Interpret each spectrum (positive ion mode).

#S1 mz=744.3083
    209.081	1000 = C11H13O4+
    193.086	624 = C11H13O3+
    385.163	125 = C22H25O6+
    353.137	113
    161.060	48 = C10H9O2+
    85.029	31
    149.061	31
Ion C34H50NO17+, likely [M+NH4]+ of C34H46O17; structure open. Estimated probability 0.94. Retention 350 s.
Structure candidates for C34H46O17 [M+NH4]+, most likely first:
  COc1cc(C=CCOCC=Cc2cc(OC)c(OC3OC(CO)C(O)C(O)C3O)c(OC)c2)cc(OC)c1OC1OC(CO)C(O)C(O)C1O 0.13
  COc1cc(C=CCc2c(C=CCO)cc(OC)c(OC3OC(CO)C(O)C(O)C3O)c2OC)cc(OC)c1OC1OC(CO)C(O)C(O)C1O 0.09
  something else 0.78

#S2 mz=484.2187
    159.080	1000 = C11H11O+
    131.086	989 = C10H11+
    69.034	935 = C4H5O+
    105.018	596 = C3H5O4+
    155.085	566 = C12H11+
    127.039	497 = C6H7O3+
    129.070	446 = C10H9+
    91.055	435 = C7H7+
    71.050	427 = C4H7O+
    93.034	425 = C6H5O+
Ion C23H34NO10+, likely [M+NH4]+ of C23H30O10; structure open. Estimated probability 0.97. Retention 351 s.

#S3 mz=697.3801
    455.315	1000 = C29H43O4+
    485.326	809 = C30H45O5+
    503.336	388 = C30H47O6+ (loss of C6H10O7)
    203.143	174 = C14H19O+
    467.315	166 = C30H43O4+
    187.148	122 = C14H19+
    449.305	111
    421.310	105 = C29H41O2+
    205.158	66 = C14H21O+
    403.299	58
Ion C36H57O13+, likely [M+H]+ of C36H56O13; structure open. Likely class: Steroids and steroid derivatives. Estimated probability 0.99. Retention 356 s.

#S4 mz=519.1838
    379.136	1000 = C17H24NaO8+ (loss of C7H8O3)
    519.183	963 = C24H32NaO11+ (precursor)
    217.083	132 = C11H14NaO3+
    216.076	99
    325.089	96 = C13H18NaO8+ (loss of C11H14O3)
    501.172	75 = C24H30NaO10+ (loss of H2O)
    185.042	73 = C6H10NaO5+
Ion C24H32NaO11+, likely [M+Na]+ of C24H32O11; structure open. Estimated probability 0.95. Retention 388 s.

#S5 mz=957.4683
    455.315	1000 = C29H43O4+
    485.326	502 = C30H45O5+
    503.337	355 = C30H47O6+
    467.314	291 = C30H43O4+
    643.348	260 = C36H51O10+
    85.029	249 = C4H5O2+
    203.143	212 = C14H19O+
    129.054	207 = C6H9O3+
    187.148	199 = C14H19+
    587.359	190 = C34H51O8+
Ion C47H73O20+, likely [M+H]+ of C47H72O20; structure open. Estimated probability 0.91. Retention 395 s.

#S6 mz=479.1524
    479.152	1000 = C21H28NaO11+ (precursor)
    405.079	149 = C17H18NaO10+ (loss of C4H10O)
    461.143	100 = C21H26NaO10+ (loss of H2O)
    217.047	27 = C10H10NaO4+
    211.058	16 = C8H12NaO5+
    216.036	12
    280.263	12
    94.897	10
The ion is C21H28NaO11+. Estimated probability 0.92. Retention 420 s.

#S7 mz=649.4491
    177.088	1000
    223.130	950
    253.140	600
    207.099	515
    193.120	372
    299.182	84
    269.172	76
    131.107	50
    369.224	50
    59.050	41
No annotation. Retention 447 s.

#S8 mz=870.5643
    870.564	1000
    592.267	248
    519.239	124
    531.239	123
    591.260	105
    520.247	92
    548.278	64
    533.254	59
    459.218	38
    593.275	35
No annotation. Retention 454 s.

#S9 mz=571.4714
    571.471	1000 = C35H64NaO4+ (precursor)
    97.102	396 = C7H13+
    83.086	367 = C6H11+
    69.071	297 = C5H9+
    121.101	245 = C9H13+
    93.070	222 = C7H9+
    95.086	221 = C7H11+
    81.070	216 = C6H9+
    135.117	165 = C10H15+
    67.055	158 = C5H7+
The ion is C35H64NaO4+. This ion alone may not settle the call. Estimated probability 0.91. Retention 455 s.

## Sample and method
Source: Platycodon grandiflorus
Mass spectrometer: Orbitrap Fusion
Study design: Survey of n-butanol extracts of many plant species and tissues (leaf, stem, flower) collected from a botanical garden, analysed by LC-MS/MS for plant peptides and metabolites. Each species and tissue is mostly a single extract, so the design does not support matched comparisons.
Setting: botanical garden, adult live plants
Material: flower
Project: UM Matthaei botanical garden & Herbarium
Tags: Plant peptides
